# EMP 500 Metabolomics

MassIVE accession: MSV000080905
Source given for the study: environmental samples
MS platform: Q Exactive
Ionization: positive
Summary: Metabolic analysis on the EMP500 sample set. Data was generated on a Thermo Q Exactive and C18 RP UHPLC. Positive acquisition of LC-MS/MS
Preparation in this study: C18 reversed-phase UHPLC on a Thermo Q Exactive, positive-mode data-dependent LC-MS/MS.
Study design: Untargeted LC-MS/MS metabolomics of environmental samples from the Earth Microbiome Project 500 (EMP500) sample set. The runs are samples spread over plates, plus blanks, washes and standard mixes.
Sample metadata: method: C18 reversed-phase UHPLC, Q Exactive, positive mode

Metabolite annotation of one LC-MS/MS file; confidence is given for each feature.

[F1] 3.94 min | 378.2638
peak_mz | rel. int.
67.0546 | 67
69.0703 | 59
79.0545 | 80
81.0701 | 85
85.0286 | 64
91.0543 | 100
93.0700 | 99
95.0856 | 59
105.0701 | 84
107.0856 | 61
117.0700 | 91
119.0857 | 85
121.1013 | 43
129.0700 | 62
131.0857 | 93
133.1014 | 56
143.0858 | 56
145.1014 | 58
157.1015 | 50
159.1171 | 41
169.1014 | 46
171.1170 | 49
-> The ion is C22H36NO4+. (p = 1.00).
Assigned peaks: 171.1170 C13H15+; 169.1014 C13H13+; 159.1171 C12H15+; 157.1015 C12H13+; 143.0858 C11H11+; 129.0700 C10H9+; 119.0857 C9H11+; 117.0700 C9H9+; 107.0856 C8H11+; 105.0701 C8H9+; 95.0856 C7H11+; 93.0700 C7H9+; 91.0543 C7H7+; 85.0286 C4H5O2+; 81.0701 C6H9+; 79.0545 C6H7+; 69.0703 C5H9+; 67.0546 C5H7+

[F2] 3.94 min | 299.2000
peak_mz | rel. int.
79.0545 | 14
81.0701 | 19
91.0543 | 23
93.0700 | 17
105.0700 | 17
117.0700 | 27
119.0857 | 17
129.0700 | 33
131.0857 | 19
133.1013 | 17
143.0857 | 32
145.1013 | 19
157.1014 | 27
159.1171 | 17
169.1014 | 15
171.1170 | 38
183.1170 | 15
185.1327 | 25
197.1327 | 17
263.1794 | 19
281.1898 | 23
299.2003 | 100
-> The ion is C20H27O2+. (p = 1.00).
Assigned peaks: 299.2003 C20H27O2+ precursor; 281.1898 C20H25O+ (H2O lost); 263.1794 C20H23+ (2 H2O lost); 197.1327 C15H17+; 185.1327 C14H17+; 183.1170 C14H15+; 171.1170 C13H15+; 169.1014 C13H13+; 159.1171 C12H15+; 157.1014 C12H13+; 143.0857 C11H11+; 129.0700 C10H9+; 119.0857 C9H11+; 117.0700 C9H9+; 105.0700 C8H9+; 93.0700 C7H9+; 91.0543 C7H7+; 81.0701 C6H9+; 79.0545 C6H7+

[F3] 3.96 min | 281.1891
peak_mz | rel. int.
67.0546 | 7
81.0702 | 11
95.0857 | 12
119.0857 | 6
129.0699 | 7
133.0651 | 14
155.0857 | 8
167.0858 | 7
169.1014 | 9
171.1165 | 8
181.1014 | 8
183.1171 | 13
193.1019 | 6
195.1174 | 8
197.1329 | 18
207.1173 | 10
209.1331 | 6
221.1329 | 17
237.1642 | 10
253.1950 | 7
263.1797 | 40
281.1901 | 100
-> The ion is C20H25O+. (p = 0.99) May be an in-source fragment of F2.
Assigned peaks: 281.1901 C20H25O+ precursor; 263.1797 C20H23+ (H2O lost); 253.1950 C19H25+ (CO lost); 237.1642 C18H21+ (C2H4O lost); 221.1329 C17H17+ (C3H8O lost); 209.1331 C16H17+ (C4H8O lost); 207.1173 C16H15+ (C4H10O lost); 197.1329 C15H17+ (C5H8O lost); 195.1174 C15H15+ (C5H10O lost); 193.1019 C15H13+ (C5H12O lost); 183.1171 C14H15+ (C6H10O lost); 181.1014 C14H13+; 171.1165 C13H15+; 169.1014 C13H13+; 167.0858 C13H11+; 155.0857 C12H11+; 133.0651 C9H9O+; 129.0699 C10H9+; 119.0857 C9H11+; 95.0857 C7H11+; 81.0702 C6H9+; 67.0546 C5H7+

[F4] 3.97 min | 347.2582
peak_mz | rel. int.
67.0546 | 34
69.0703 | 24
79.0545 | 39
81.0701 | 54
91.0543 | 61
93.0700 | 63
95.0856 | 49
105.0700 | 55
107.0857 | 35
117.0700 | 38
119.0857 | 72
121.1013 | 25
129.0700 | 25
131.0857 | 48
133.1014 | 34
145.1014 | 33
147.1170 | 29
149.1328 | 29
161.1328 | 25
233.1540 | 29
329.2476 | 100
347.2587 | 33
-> The ion is C22H35O3+. (p = 1.00).
Assigned peaks: 347.2587 C22H35O3+ precursor; 329.2476 C22H33O2+ (H2O lost); 233.1540 C15H21O2+; 161.1328 C12H17+; 149.1328 C11H17+; 147.1170 C11H15+; 129.0700 C10H9+; 119.0857 C9H11+; 117.0700 C9H9+; 107.0857 C8H11+; 105.0700 C8H9+; 95.0856 C7H11+; 93.0700 C7H9+; 91.0543 C7H7+; 81.0701 C6H9+; 79.0545 C6H7+; 69.0703 C5H9+; 67.0546 C5H7+

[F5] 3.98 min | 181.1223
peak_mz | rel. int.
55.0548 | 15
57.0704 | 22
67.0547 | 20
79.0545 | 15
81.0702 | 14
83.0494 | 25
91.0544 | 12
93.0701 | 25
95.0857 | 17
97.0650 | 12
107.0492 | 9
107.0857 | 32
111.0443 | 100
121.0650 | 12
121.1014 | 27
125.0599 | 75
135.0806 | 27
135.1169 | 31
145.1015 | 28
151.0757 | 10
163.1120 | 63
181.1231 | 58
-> The ion is C11H17O2+. (p = 1.00).
Assigned peaks: 181.1231 C11H17O2+ precursor; 163.1120 C11H15O+ (H2O lost); 151.0757 C9H11O2+ (C2H6 lost); 135.1169 C10H15+ (CH2O2 lost); 135.0806 C9H11O+ (C2H6O lost); 125.0599 C7H9O2+ (C4H8 lost); 121.0650 C8H9O+ (C3H8O lost); 111.0443 C6H7O2+ (C5H10 lost); 107.0857 C8H11+ (C3H6O2 lost); 107.0492 C7H7O+ (C4H10O lost); 97.0650 C6H9O+ (C5H8O lost); 95.0857 C7H11+ (C4H6O2 lost); 93.0701 C7H9+ (C4H8O2 lost); 91.0544 C7H7+ (C4H10O2 lost); 83.0494 C5H7O+ (C6H10O lost); 81.0702 C6H9+; 79.0545 C6H7+; 67.0547 C5H7+; 57.0704 C4H9+; 55.0548 C4H7+

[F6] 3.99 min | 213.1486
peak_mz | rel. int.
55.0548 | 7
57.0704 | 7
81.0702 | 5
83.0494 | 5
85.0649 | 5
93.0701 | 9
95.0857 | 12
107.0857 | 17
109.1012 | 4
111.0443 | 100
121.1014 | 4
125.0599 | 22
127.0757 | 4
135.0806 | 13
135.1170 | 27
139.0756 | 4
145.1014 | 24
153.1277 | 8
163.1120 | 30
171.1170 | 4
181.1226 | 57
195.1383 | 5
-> The ion is C12H21O3+. (p = 1.00).
Assigned peaks: 195.1383 C12H19O2+ (H2O lost); 181.1226 C11H17O2+ (CH4O lost); 163.1120 C11H15O+ (CH6O2 lost); 153.1277 C10H17O+ (C2H4O2 lost); 139.0756 C8H11O2+ (C4H10O lost); 135.1170 C10H15+ (C2H6O3 lost); 135.0806 C9H11O+ (C3H10O2 lost); 125.0599 C7H9O2+ (C5H12O lost); 111.0443 C6H7O2+; 109.1012 C8H13+; 107.0857 C8H11+; 95.0857 C7H11+; 93.0701 C7H9+; 85.0649 C5H9O+; 83.0494 C5H7O+; 81.0702 C6H9+; 57.0704 C4H9+; 55.0548 C4H7+

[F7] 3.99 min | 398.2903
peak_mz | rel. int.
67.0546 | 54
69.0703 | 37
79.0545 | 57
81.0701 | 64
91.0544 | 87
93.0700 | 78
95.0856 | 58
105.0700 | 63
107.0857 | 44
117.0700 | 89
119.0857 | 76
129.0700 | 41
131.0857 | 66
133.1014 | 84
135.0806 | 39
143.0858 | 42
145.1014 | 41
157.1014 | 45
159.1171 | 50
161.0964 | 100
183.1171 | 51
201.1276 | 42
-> Ion C22H40NO5+, likely [M+NH4]+ of C22H36O5; structure open. (p = 0.87).
Assigned peaks: 201.1276 C14H17O+; 183.1171 C14H15+; 161.0964 C11H13O+; 159.1171 C12H15+; 157.1014 C12H13+; 143.0858 C11H11+; 135.0806 C9H11O+; 129.0700 C10H9+; 119.0857 C9H11+; 117.0700 C9H9+; 107.0857 C8H11+; 105.0700 C8H9+; 95.0856 C7H11+; 93.0700 C7H9+; 91.0544 C7H7+; 81.0701 C6H9+; 79.0545 C6H7+; 69.0703 C5H9+; 67.0546 C5H7+

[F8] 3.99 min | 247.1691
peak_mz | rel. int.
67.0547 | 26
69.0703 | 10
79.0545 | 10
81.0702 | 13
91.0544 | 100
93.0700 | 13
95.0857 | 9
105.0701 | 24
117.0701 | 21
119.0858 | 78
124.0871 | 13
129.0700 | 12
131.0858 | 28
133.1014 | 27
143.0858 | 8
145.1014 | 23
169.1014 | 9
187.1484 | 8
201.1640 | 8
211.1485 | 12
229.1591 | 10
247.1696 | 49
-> The ion is C16H23O2+. (p = 1.00).
Assigned peaks: 247.1696 C16H23O2+ precursor; 229.1591 C16H21O+ (H2O lost); 211.1485 C16H19+ (2 H2O lost); 201.1640 C15H21+ (CH2O2 lost); 187.1484 C14H19+ (C2H4O2 lost); 169.1014 C13H13+ (C3H10O2 lost); 143.0858 C11H11+; 129.0700 C10H9+; 119.0858 C9H11+; 117.0701 C9H9+; 105.0701 C8H9+; 95.0857 C7H11+; 93.0700 C7H9+; 91.0544 C7H7+; 81.0702 C6H9+; 79.0545 C6H7+; 69.0703 C5H9+; 67.0547 C5H7+

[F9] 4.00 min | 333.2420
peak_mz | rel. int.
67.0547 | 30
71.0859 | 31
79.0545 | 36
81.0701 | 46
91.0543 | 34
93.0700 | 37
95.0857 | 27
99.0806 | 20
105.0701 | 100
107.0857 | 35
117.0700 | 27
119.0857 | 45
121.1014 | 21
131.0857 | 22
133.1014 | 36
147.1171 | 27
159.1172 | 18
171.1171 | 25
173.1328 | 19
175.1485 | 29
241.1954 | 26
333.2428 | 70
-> The ion is C21H33O3+. (p = 0.99).
Assigned peaks: 333.2428 C21H33O3+ precursor; 241.1954 C18H25+ (C3H8O3 lost); 175.1485 C13H19+; 173.1328 C13H17+; 171.1171 C13H15+; 159.1172 C12H15+; 147.1171 C11H15+; 119.0857 C9H11+; 117.0700 C9H9+; 107.0857 C8H11+; 105.0701 C8H9+; 99.0806 C6H11O+; 95.0857 C7H11+; 93.0700 C7H9+; 91.0543 C7H7+; 81.0701 C6H9+; 79.0545 C6H7+; 71.0859 C5H11+; 67.0547 C5H7+

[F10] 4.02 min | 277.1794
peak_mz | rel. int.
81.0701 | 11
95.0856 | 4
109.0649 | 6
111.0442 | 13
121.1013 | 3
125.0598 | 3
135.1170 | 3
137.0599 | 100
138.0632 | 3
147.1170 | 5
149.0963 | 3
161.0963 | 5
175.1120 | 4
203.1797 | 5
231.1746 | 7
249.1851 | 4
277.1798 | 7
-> The ion is C17H25O3+. (p = 1.00).
Assigned peaks: 277.1798 C17H25O3+ precursor; 231.1746 C16H23O+ (CH2O2 lost); 203.1797 C15H23+ (C2H2O3 lost); 175.1120 C12H15O+; 161.0963 C11H13O+; 147.1170 C11H15+; 137.0599 C8H9O2+; 111.0442 C6H7O2+; 109.0649 C7H9O+; 81.0701 C6H9+

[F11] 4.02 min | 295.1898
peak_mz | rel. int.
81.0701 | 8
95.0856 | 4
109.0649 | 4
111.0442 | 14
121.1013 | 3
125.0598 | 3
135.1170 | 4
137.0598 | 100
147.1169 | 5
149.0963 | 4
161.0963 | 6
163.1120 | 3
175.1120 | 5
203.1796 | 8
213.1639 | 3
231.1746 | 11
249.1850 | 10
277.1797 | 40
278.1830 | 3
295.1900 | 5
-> The ion is C17H27O4+. (p = 0.99).
Assigned peaks: 295.1900 C17H27O4+ precursor; 277.1797 C17H25O3+ (H2O lost); 249.1850 C16H25O2+ (CH2O2 lost); 231.1746 C16H23O+ (CH2O2 + H2O lost); 203.1796 C15H23+ (C2H4O4 lost); 175.1120 C12H15O+; 161.0963 C11H13O+; 147.1169 C11H15+; 137.0598 C8H9O2+; 135.1170 C10H15+; 111.0442 C6H7O2+; 81.0701 C6H9+

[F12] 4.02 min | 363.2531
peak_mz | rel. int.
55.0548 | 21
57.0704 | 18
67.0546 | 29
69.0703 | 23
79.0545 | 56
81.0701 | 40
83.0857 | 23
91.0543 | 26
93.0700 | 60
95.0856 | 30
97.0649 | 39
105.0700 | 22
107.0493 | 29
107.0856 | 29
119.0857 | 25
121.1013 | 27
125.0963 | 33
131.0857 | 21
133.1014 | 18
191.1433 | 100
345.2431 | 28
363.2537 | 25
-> The ion is C22H35O4+. (p = 1.00).
Assigned peaks: 363.2537 C22H35O4+ precursor; 345.2431 C22H33O3+ (H2O lost); 191.1433 C13H19O+; 125.0963 C8H13O+; 119.0857 C9H11+; 107.0856 C8H11+; 107.0493 C7H7O+; 105.0700 C8H9+; 97.0649 C6H9O+; 95.0856 C7H11+; 93.0700 C7H9+; 91.0543 C7H7+; 83.0857 C6H11+; 81.0701 C6H9+; 79.0545 C6H7+; 69.0703 C5H9+; 67.0546 C5H7+; 57.0704 C4H9+; 55.0548 C4H7+

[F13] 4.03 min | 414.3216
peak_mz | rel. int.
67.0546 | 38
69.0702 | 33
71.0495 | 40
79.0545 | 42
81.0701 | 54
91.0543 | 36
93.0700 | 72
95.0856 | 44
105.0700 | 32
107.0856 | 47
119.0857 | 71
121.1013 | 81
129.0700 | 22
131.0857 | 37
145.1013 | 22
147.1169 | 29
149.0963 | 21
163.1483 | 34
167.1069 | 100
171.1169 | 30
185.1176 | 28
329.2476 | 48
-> Ion C23H44NO5+, likely [M+NH4]+ of C23H40O5; structure open. (p = 0.82).
Assigned peaks: 329.2476 C22H33O2+ (CH11NO3 lost); 185.1176 C10H17O3+; 171.1169 C13H15+; 167.1069 C10H15O2+; 163.1483 C12H19+; 149.0963 C10H13O+; 147.1169 C11H15+; 129.0700 C10H9+; 119.0857 C9H11+; 107.0856 C8H11+; 105.0700 C8H9+; 95.0856 C7H11+; 93.0700 C7H9+; 91.0543 C7H7+; 81.0701 C6H9+; 79.0545 C6H7+; 71.0495 C4H7O+; 69.0702 C5H9+; 67.0546 C5H7+

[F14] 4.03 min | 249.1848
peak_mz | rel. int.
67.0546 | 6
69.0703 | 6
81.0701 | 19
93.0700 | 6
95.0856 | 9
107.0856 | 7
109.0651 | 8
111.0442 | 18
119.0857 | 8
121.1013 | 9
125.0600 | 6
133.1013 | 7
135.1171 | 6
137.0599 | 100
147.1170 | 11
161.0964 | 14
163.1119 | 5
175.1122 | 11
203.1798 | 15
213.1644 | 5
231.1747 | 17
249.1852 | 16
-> The ion is C16H25O2+. (p = 0.99).
Assigned peaks: 249.1852 C16H25O2+ precursor; 231.1747 C16H23O+ (H2O lost); 213.1644 C16H21+ (2 H2O lost); 203.1798 C15H23+ (CH2O2 lost); 175.1122 C12H15O+ (C4H10O lost); 163.1119 C11H15O+ (C5H10O lost); 161.0964 C11H13O+ (C5H12O lost); 147.1170 C11H15+; 137.0599 C8H9O2+; 135.1171 C10H15+; 125.0600 C7H9O2+; 119.0857 C9H11+; 111.0442 C6H7O2+; 109.0651 C7H9O+; 107.0856 C8H11+; 95.0856 C7H11+; 93.0700 C7H9+; 81.0701 C6H9+; 69.0703 C5H9+; 67.0546 C5H7+

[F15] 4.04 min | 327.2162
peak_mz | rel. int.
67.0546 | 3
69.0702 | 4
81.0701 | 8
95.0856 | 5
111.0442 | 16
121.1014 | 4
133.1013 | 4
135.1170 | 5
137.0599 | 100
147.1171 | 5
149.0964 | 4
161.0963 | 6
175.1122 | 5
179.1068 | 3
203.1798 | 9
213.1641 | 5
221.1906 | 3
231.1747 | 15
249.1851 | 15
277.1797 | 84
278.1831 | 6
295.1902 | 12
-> Ion C18H31O5+, likely [M+H]+ of C18H30O5; structure open. (p = 0.97).
Assigned peaks: 295.1902 C17H27O4+ (CH4O lost); 277.1797 C17H25O3+ (CH6O2 lost); 249.1851 C16H25O2+ (C2H6O3 lost); 231.1747 C16H23O+ (C2H8O4 lost); 213.1641 C16H21+; 203.1798 C15H23+; 175.1122 C12H15O+; 161.0963 C11H13O+; 149.0964 C10H13O+; 147.1171 C11H15+; 137.0599 C8H9O2+; 135.1170 C10H15+; 111.0442 C6H7O2+; 95.0856 C7H11+; 81.0701 C6H9+
Candidates for C18H30O5 [M+H]+, with the chance of each: 11-(2-methoxy-3,4-dimethyl-5-oxofuran-2-yl)undecanoic acid, COC1(CCCCCCCCCCC(=O)O)OC(=O)C(C)=C1C, p=0.41; COC(=O)CCCCCCCCCCC1(O)OC(=O)C(C)=C1C, p=0.11; not listed, p=0.48

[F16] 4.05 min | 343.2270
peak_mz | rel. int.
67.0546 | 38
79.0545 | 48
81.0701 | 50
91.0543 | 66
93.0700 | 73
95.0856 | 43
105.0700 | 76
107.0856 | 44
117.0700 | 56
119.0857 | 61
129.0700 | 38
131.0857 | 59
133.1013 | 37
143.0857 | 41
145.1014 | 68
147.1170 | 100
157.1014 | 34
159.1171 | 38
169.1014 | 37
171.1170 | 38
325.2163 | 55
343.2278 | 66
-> The ion is C22H31O3+. (p = 1.00).
Assigned peaks: 343.2278 C22H31O3+ precursor; 325.2163 C22H29O2+ (H2O lost); 171.1170 C13H15+; 169.1014 C13H13+; 159.1171 C12H15+; 157.1014 C12H13+; 147.1170 C11H15+; 143.0857 C11H11+; 129.0700 C10H9+; 119.0857 C9H11+; 117.0700 C9H9+; 107.0856 C8H11+; 105.0700 C8H9+; 95.0856 C7H11+; 93.0700 C7H9+; 91.0543 C7H7+; 81.0701 C6H9+; 79.0545 C6H7+; 67.0546 C5H7+

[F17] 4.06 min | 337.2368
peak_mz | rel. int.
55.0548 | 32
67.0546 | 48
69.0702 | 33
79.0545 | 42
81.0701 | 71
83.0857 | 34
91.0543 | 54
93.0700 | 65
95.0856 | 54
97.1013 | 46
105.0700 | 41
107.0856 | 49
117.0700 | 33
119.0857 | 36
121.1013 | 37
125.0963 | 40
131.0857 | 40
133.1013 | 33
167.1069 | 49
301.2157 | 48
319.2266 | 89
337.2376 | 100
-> The ion is C20H33O4+. (p = 1.00).
Assigned peaks: 337.2376 C20H33O4+ precursor; 319.2266 C20H31O3+ (H2O lost); 301.2157 C20H29O2+ (2 H2O lost); 167.1069 C10H15O2+; 125.0963 C8H13O+; 119.0857 C9H11+; 117.0700 C9H9+; 107.0856 C8H11+; 105.0700 C8H9+; 97.1013 C7H13+; 95.0856 C7H11+; 93.0700 C7H9+; 91.0543 C7H7+; 83.0857 C6H11+; 81.0701 C6H9+; 79.0545 C6H7+; 69.0702 C5H9+; 67.0546 C5H7+; 55.0548 C4H7+

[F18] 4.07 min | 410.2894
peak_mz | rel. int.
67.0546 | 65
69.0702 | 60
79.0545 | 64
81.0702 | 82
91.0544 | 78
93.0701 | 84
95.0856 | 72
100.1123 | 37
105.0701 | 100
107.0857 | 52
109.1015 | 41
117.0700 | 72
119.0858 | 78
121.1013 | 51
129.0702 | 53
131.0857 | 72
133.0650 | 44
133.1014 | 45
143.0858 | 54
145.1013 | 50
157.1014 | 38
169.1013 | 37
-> The ion is C23H40NO5+. (p = 1.00).
Assigned peaks: 169.1013 C13H13+; 157.1014 C12H13+; 143.0858 C11H11+; 133.0650 C9H9O+; 129.0702 C10H9+; 119.0858 C9H11+; 117.0700 C9H9+; 109.1015 C8H13+; 107.0857 C8H11+; 105.0701 C8H9+; 95.0856 C7H11+; 93.0701 C7H9+; 91.0544 C7H7+; 81.0702 C6H9+; 79.0545 C6H7+; 69.0702 C5H9+; 67.0546 C5H7+

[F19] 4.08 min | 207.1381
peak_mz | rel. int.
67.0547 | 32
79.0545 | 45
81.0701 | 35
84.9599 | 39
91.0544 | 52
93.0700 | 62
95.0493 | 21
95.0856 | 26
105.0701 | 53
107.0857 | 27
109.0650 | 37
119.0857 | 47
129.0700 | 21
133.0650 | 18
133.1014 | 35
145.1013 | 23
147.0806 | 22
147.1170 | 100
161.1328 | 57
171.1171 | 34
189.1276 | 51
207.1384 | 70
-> The ion is C13H19O2+. (p = 1.00).
Assigned peaks: 207.1384 C13H19O2+ precursor; 189.1276 C13H17O+ (H2O lost); 171.1171 C13H15+ (2 H2O lost); 161.1328 C12H17+ (CH2O2 lost); 147.1170 C11H15+ (C2H4O2 lost); 147.0806 C10H11O+ (C3H8O lost); 133.0650 C9H9O+ (C4H10O lost); 129.0700 C10H9+ (C3H10O2 lost); 119.0857 C9H11+ (C4H8O2 lost); 109.0650 C7H9O+ (C6H10O lost); 107.0857 C8H11+; 105.0701 C8H9+; 95.0856 C7H11+; 95.0493 C6H7O+; 93.0700 C7H9+; 91.0544 C7H7+; 81.0701 C6H9+; 79.0545 C6H7+; 67.0547 C5H7+

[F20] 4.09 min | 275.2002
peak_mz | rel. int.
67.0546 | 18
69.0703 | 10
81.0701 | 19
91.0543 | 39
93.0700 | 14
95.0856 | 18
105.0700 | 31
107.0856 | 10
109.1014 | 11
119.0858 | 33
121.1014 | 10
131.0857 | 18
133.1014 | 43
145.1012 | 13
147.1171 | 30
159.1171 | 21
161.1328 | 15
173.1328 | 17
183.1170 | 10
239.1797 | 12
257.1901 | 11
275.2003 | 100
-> The ion is C18H27O2+. Likely class: Fatty Acyls. (p = 1.00).
Assigned peaks: 275.2003 C18H27O2+ precursor; 257.1901 C18H25O+ (H2O lost); 239.1797 C18H23+ (2 H2O lost); 173.1328 C13H17+; 161.1328 C12H17+; 159.1171 C12H15+; 147.1171 C11H15+; 119.0858 C9H11+; 109.1014 C8H13+; 107.0856 C8H11+; 105.0700 C8H9+; 95.0856 C7H11+; 93.0700 C7H9+; 91.0543 C7H7+; 81.0701 C6H9+; 69.0703 C5H9+; 67.0546 C5H7+

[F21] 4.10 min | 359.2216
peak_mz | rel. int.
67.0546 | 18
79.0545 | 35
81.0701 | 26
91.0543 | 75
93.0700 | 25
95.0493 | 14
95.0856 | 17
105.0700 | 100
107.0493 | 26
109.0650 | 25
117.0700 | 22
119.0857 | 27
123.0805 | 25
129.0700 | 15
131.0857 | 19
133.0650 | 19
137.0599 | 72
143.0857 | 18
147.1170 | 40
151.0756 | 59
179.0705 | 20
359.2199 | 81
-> Tentative composition C22H31O4+. (p = 0.86).
Assigned peaks: 359.2199 C22H31O4+ precursor; 179.0705 C10H11O3+; 151.0756 C9H11O2+; 147.1170 C11H15+; 143.0857 C11H11+; 137.0599 C8H9O2+; 133.0650 C9H9O+; 129.0700 C10H9+; 123.0805 C8H11O+; 119.0857 C9H11+; 117.0700 C9H9+; 109.0650 C7H9O+; 107.0493 C7H7O+; 105.0700 C8H9+; 95.0856 C7H11+; 95.0493 C6H7O+; 93.0700 C7H9+; 91.0543 C7H7+; 81.0701 C6H9+; 79.0545 C6H7+; 67.0546 C5H7+

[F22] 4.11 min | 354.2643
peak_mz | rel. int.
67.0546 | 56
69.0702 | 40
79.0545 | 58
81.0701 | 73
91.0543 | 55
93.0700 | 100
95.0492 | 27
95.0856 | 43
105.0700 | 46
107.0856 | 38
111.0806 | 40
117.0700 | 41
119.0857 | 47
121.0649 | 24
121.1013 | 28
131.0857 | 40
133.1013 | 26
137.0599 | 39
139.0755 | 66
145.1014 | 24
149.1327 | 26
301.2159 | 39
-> Ion C20H36NO4+, likely [M+NH4]+ of C20H32O4; structure open. (p = 0.94).
Assigned peaks: 301.2159 C20H29O2+ (2 H2O + NH3 lost); 149.1327 C11H17+; 139.0755 C8H11O2+; 137.0599 C8H9O2+; 121.0649 C8H9O+; 119.0857 C9H11+; 117.0700 C9H9+; 111.0806 C7H11O+; 107.0856 C8H11+; 105.0700 C8H9+; 95.0856 C7H11+; 95.0492 C6H7O+; 93.0700 C7H9+; 91.0543 C7H7+; 81.0701 C6H9+; 79.0545 C6H7+; 69.0702 C5H9+; 67.0546 C5H7+

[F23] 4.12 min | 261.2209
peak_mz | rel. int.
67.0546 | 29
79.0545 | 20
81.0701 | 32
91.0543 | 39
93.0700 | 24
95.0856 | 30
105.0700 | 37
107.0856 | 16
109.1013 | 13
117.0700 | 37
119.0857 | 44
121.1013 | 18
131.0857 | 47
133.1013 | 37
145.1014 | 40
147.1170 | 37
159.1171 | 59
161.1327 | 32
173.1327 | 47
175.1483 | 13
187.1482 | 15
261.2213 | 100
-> The ion is C18H29O+. (p = 1.00).
Assigned peaks: 261.2213 C18H29O+ precursor; 187.1482 C14H19+ (C4H10O lost); 175.1483 C13H19+ (C5H10O lost); 173.1327 C13H17+ (C5H12O lost); 161.1327 C12H17+; 159.1171 C12H15+; 147.1170 C11H15+; 119.0857 C9H11+; 117.0700 C9H9+; 109.1013 C8H13+; 107.0856 C8H11+; 105.0700 C8H9+; 95.0856 C7H11+; 93.0700 C7H9+; 91.0543 C7H7+; 81.0701 C6H9+; 79.0545 C6H7+; 67.0546 C5H7+

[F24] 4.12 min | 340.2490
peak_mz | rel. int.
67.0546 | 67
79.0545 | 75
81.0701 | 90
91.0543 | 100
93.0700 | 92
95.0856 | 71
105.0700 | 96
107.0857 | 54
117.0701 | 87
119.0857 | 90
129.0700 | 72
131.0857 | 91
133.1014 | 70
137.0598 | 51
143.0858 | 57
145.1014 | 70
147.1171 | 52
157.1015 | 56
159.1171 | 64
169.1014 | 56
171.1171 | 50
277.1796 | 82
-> Ion C19H34NO4+, likely [M+NH4]+ of C19H30O4; structure open. (p = 0.95).
Assigned peaks: 277.1796 C17H25O3+ (C2H9NO lost); 171.1171 C13H15+; 169.1014 C13H13+; 159.1171 C12H15+; 157.1015 C12H13+; 147.1171 C11H15+; 143.0858 C11H11+; 137.0598 C8H9O2+; 129.0700 C10H9+; 119.0857 C9H11+; 117.0701 C9H9+; 107.0857 C8H11+; 105.0700 C8H9+; 95.0856 C7H11+; 93.0700 C7H9+; 91.0543 C7H7+; 81.0701 C6H9+; 79.0545 C6H7+; 67.0546 C5H7+

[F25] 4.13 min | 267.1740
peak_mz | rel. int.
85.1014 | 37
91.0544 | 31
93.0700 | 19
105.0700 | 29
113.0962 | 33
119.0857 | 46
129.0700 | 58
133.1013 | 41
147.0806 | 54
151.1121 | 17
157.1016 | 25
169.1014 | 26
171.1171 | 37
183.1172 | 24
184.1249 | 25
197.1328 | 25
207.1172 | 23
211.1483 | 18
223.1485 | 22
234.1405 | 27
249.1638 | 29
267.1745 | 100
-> The ion is C19H23O+. (p = 0.98).
Assigned peaks: 267.1745 C19H23O+ precursor; 249.1638 C19H21+ (H2O lost); 234.1405 C18H18+•; 223.1485 C17H19+ (C2H4O lost); 211.1483 C16H19+ (C3H4O lost); 207.1172 C16H15+ (C3H8O lost); 197.1328 C15H17+ (C4H6O lost); 184.1249 C14H16+•; 183.1172 C14H15+ (C5H8O lost); 171.1171 C13H15+ (C6H8O lost); 169.1014 C13H13+ (C6H10O lost); 157.1016 C12H13+; 151.1121 C10H15O+; 147.0806 C10H11O+; 129.0700 C10H9+; 119.0857 C9H11+; 113.0962 C7H13O+; 105.0700 C8H9+; 93.0700 C7H9+; 91.0544 C7H7+; 85.1014 C6H13+
Candidates for C19H22O [M+H]+, with the chance of each: CC(C=Cc1c(C)ccc(C)c1C)=CC=CC=CC=O (in silico), p=0.07; 9-(2,6-dimethylphenyl)-3,7-dimethylnona-2,4,6,8-tetraenal, CC(C=CC=C(C)C=Cc1c(C)cccc1C)=CC=O, p=0.03; CC(C=Cc1c(C)cc(C)cc1C)=CC=CC=CC=O (in silico), p=0.03; not listed, p=0.87
